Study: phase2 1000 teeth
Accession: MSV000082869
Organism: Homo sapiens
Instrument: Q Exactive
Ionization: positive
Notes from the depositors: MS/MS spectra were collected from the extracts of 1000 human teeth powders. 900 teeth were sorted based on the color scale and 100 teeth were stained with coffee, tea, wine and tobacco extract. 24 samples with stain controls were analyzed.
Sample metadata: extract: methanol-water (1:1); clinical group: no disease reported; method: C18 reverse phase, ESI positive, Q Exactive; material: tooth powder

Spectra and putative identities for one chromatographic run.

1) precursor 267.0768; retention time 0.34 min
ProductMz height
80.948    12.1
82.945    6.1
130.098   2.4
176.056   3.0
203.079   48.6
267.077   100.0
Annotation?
Likely formula C10H16N2O3S ([M+Na]+, ion C10H16N2NaO3S+). Class: Carboxylic acids and derivatives. This ion alone may not settle the call. Confidence 0.92.

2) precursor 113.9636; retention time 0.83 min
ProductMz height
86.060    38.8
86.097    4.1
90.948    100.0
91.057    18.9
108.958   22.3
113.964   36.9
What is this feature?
No annotation.

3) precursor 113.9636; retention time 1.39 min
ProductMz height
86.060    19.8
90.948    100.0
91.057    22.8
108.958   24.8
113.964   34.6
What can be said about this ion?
Unknown.

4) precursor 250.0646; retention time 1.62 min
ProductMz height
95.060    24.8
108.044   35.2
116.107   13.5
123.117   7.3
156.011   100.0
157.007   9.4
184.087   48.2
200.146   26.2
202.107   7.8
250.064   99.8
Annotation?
Level 3: C11H11N3O2S | [M+H]+ | Sulfapyridine or isomer | Nc1ccc(S(=O)(=O)Nc2ccccn2)cc1. Belongs to Benzenoids / Benzene and substituted derivatives.

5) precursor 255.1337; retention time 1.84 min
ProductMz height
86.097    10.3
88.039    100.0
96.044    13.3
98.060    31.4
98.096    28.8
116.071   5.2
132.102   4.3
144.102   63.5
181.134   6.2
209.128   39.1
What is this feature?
Likely formula C12H18N2O4 ([M+H]+, ion C12H19N2O4+). Class: Carboxylic acids and derivatives. Confidence 0.83.

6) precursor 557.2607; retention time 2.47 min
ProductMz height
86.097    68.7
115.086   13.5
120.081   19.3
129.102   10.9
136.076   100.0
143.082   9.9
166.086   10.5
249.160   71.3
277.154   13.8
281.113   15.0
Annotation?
Likely formula C28H36N4O8 ([M+H]+, ion C28H37N4O8+). Class: Polypeptides. Confidence 1.00.
Candidates for C28H36N4O8 [M+H]+, with the chance of each: CC(C)CC(NC(=O)C(N)Cc1ccc(O)cc1)C(=O)NC(CC(=O)O)C(=O)NC(Cc1ccccc1)C(=O)O (in silico) (0.13); CCC(C)C(NC(=O)C(N)Cc1ccc(O)cc1)C(=O)NC(CC(=O)O)C(=O)NC(Cc1ccccc1)C(=O)O (in silico) (0.03); other (0.84)

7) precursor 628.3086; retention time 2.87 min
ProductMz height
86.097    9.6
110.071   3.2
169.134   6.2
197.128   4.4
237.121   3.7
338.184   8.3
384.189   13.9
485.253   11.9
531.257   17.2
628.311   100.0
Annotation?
Likely formula C33H43N5O6 ([M+Na]+, ion C33H43N5NaO6+). Confidence 0.95.
Candidates for C33H43N5O6 [M+Na]+, with the chance of each: CC(C)C(N)C(=O)N1CCCC1C(=O)NC(Cc1ccccc1)C(=O)NC(Cc1ccccc1)C(=O)N1CCCC1C(=O)O (in silico) (0.15); CC=C(NC(=O)C(N)C(C)CC)C(=O)NC(Cc1ccccc1)C(=O)NC(Cc1ccccc1)C(=O)N1CCCC1C(=O)O (in silico) (0.03); other (0.82)

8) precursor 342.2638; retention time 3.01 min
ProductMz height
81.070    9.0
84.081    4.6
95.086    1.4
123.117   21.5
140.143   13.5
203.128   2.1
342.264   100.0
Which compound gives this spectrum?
Composition C19H36NO4+; not identified further. Class: Fatty Acyls. Confidence 1.00.

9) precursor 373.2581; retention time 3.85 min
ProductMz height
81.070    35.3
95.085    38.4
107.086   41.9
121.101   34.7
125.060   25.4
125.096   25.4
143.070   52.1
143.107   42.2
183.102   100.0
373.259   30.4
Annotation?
Likely formula C20H36O6 ([M+H]+, ion C20H37O6+). Confidence 0.87.
Candidates for C20H36O6 [M+H]+, with the chance of each: CCC1OC(=O)C(C)C(O)C(C)C(O)C(C)CC(C)C(=O)CC(O)C1C (0.08); CCC1CC(O)C(C)C(=O)C(C)CC(C)C(O)C(C)C(O)C(C)C(=O)O1 (0.04); CCC1OC(=O)C(C)C(O)C(C)C(O)CCC(C)C(=O)C(C)C(O)C1C (0.03); other (0.85)

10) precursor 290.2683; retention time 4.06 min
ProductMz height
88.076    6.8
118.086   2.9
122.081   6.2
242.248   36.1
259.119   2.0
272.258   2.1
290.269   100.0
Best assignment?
Likely formula C16H35NO3 ([M+H]+, ion C16H36NO3+). Class: Organonitrogen compounds. Confidence 0.80.
Candidates for C16H35NO3 [M+H]+, with the chance of each: N,N-bis(2-hydroxyethyl)dodecan-1-amine oxide, CCCCCCCCCCCC[N+]([O-])(CCO)CCO (0.46); other (0.54)

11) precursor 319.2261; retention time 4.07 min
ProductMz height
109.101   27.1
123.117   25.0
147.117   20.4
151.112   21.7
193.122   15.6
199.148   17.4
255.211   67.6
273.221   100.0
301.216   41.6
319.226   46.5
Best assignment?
Composition C20H31O3+; not identified further. Class: Prenol lipids. Confidence 1.00.

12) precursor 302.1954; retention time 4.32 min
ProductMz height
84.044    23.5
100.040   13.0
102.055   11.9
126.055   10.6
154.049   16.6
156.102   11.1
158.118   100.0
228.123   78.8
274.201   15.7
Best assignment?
Likely formula C15H27NO5 ([M+H]+, ion C15H28NO5+). Confidence 0.88.

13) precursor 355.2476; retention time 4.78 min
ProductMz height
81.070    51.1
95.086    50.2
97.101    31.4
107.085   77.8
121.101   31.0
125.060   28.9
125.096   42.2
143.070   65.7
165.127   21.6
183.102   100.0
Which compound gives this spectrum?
Likely formula C20H34O5 ([M+H]+, ion C20H35O5+). Confidence 0.82.
Candidates for C20H34O5 [M+H]+, with the chance of each: CCC1OC(=O)C(C)C(O)C(C)C(O)C(C)CCC(=O)C(C)=CC1C (0.08); CCC1OC(=O)C(C)C(O)CC(O)C(C)CC(C)C(=O)C(C)=CC1C (0.06); Dihydronarbonolide, CCC1OC(=O)C(C)C(=O)C(C)C(O)C(C)CC(C)C(O)C=CC1C (0.04); other (0.82)

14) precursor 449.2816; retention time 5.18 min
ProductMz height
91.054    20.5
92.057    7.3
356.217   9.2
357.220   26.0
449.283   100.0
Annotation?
No confident match or formula.

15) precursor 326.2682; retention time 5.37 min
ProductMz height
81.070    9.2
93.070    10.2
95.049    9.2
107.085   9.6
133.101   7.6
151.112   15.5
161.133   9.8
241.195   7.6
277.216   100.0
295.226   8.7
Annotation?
Composition C19H36NO3+; not identified further. Confidence 0.99.

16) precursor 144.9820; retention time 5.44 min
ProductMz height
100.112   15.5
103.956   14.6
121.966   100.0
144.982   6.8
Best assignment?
Unknown.

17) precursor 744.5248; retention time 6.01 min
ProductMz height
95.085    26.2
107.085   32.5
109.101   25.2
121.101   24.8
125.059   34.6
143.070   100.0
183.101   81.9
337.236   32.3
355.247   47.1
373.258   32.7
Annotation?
Likely formula C40H70O11 ([M+NH4]+, ion C40H74NO11+). Confidence 0.97.

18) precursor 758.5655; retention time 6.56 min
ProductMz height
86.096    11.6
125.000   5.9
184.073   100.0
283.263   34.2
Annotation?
[M+H]+ of PC 34:2, C42H80NO8P (rule-based lipid annotation).

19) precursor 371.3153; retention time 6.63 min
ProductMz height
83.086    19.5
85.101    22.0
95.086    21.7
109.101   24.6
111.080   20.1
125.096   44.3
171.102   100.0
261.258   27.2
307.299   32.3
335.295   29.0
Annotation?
Formula only (level 4): C22H42O4, [M+H]+.

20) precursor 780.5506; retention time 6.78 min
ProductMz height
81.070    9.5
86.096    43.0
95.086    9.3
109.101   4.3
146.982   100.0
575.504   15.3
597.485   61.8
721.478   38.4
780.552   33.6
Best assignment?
Likely formula C42H80NO8P ([M+Na]+, ion C42H80NNaO8P+). Class: Glycerophospholipids. Confidence 0.99.

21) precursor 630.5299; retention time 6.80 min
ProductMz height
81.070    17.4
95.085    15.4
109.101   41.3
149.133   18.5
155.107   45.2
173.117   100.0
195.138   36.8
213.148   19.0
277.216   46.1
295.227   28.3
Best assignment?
Best ion formula, uncertain: C36H72NO7+. This ion alone may not settle the call. Confidence 0.82.

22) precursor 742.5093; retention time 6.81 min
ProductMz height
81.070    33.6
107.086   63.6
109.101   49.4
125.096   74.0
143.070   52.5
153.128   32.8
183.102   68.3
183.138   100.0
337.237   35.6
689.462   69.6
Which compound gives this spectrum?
Likely formula C40H68O11 ([M+NH4]+, ion C40H72NO11+). Confidence 0.99.
Candidates for C40H68O11 [M+NH4]+, with the chance of each: Nigericin, COC1CC(CC2CCC(C)C(C(C)C(=O)O)O2)OC2(OC(C)(C3CCC(C)(C4OC(C5OC(O)(CO)C(C)CC5C)CC4C)O3)CC2C)C1C (0.14); CC1CC(C)C(O)(CO)OC1C1CC(C)C(C2(C)CCC(C3(C)CC(C)C4(OC(CC5CCC(C)C(C(C)C(=O)O)O5)CC(CO)C4C)O3)O2)O1 (0.04); Abierixin, COC1CC(CC(O)CCC(C)C=C(C)C(=O)O)OC2(OC(C)(C3CCC(C)(C4OC(C5OC(O)(CO)C(C)CC5C)CC4C)O3)CC2C)C1C (0.03); other (0.79)

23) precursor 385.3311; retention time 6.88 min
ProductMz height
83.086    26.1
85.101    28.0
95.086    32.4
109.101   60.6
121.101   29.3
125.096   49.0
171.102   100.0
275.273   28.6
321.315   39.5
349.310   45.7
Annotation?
Likely formula C23H44O4 ([M+H]+, ion C23H45O4+). Confidence 0.84.

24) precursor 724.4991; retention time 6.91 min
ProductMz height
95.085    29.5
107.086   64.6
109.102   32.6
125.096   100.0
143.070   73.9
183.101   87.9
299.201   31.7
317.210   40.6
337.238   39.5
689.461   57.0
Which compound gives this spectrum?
Likely formula C40H66O10 ([M+NH4]+, ion C40H70NO10+). Confidence 0.96.

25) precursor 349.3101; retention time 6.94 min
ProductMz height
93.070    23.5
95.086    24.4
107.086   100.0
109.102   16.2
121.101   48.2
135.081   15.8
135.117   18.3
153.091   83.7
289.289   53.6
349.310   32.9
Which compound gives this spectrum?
Composition C23H41O2+; not identified further. Confidence 0.95.

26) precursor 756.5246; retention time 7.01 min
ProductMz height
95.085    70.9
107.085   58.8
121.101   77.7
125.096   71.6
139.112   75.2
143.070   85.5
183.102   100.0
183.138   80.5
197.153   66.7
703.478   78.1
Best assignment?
Likely formula C41H70O11 ([M+NH4]+, ion C41H74NO11+). Confidence 1.00.

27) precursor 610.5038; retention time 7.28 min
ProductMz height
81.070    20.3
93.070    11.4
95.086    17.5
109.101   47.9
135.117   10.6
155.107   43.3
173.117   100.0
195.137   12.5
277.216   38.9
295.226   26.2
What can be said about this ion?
Likely formula C36H64O6 ([M+NH4]+, ion C36H68NO6+). Class: Fatty Acyls. Confidence 0.97.

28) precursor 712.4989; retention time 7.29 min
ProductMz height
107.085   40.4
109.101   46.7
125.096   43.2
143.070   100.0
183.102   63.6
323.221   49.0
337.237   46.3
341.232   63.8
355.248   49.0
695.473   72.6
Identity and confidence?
Likely formula C39H66O10 ([M+NH4]+, ion C39H70NO10+). Confidence 0.95.

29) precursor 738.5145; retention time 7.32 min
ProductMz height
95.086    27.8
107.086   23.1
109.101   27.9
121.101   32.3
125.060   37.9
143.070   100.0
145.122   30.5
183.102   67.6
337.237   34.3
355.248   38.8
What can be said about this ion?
Composition C41H72NO10+; not identified further. Confidence 0.93.

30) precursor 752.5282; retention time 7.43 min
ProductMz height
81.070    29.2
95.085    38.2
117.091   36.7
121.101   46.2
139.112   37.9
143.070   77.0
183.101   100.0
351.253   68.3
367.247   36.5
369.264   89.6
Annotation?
Likely formula C42H70O10 ([M+NH4]+, ion C42H74NO10+). Confidence 0.96.
Candidates for C42H70O10 [M+NH4]+, with the chance of each: 17-Epi-deoxy(O-8)-salinomycin, CCC(C(=O)O)C1CCC(C)C(C(C)C(O)C(C)C(=O)C(CC)C2OC3(C=CCC4(CCC(C)(C5CCC(O)(CC)C(C)O5)O4)O3)C(C)CC2C)O1 (0.13); CCC1CCC(C2(C)CCC3(O2)OC2(CCC3=O)OC(C(CC)C(=O)C(C)C(O)C(C)C3OC(C(CC)C(=O)O)CCC3C)C(C)CC2C)OC1C (0.03); other (0.84)

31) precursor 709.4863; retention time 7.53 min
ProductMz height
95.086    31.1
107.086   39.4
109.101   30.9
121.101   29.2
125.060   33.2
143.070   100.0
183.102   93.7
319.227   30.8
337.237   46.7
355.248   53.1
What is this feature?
Composition C40H69O10+; not identified further. Confidence 1.00.

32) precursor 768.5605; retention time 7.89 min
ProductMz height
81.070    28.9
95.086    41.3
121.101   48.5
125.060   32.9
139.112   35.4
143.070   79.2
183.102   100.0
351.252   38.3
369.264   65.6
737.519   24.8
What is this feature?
Likely formula C43H74O10 ([M+NH4]+, ion C43H78NO10+). Class: Prenol lipids. Confidence 0.91.

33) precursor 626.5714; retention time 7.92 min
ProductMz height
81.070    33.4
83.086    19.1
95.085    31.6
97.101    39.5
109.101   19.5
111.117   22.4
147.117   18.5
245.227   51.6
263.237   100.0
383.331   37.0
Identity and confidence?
Likely formula C38H72O5 ([M+NH4]+, ion C38H76NO5+). Class: Fatty Acyls. Confidence 0.88.

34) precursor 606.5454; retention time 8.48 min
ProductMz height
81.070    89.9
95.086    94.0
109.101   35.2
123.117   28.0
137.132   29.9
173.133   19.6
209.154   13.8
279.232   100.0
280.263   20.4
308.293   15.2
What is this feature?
Composition C38H72NO4+; not identified further. Class: Fatty Acyls. Confidence 1.00.

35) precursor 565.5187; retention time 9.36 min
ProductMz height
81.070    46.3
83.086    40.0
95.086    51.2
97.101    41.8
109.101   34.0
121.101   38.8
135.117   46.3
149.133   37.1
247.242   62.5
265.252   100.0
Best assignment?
Composition C36H69O4+; not identified further. Class: Fatty Acyls. Confidence 1.00.

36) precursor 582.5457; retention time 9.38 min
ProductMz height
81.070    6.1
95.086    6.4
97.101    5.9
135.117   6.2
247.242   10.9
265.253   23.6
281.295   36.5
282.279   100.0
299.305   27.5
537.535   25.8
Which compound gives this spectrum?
Composition C36H72NO4+; not identified further. Class: Fatty Acyls. Confidence 0.92.
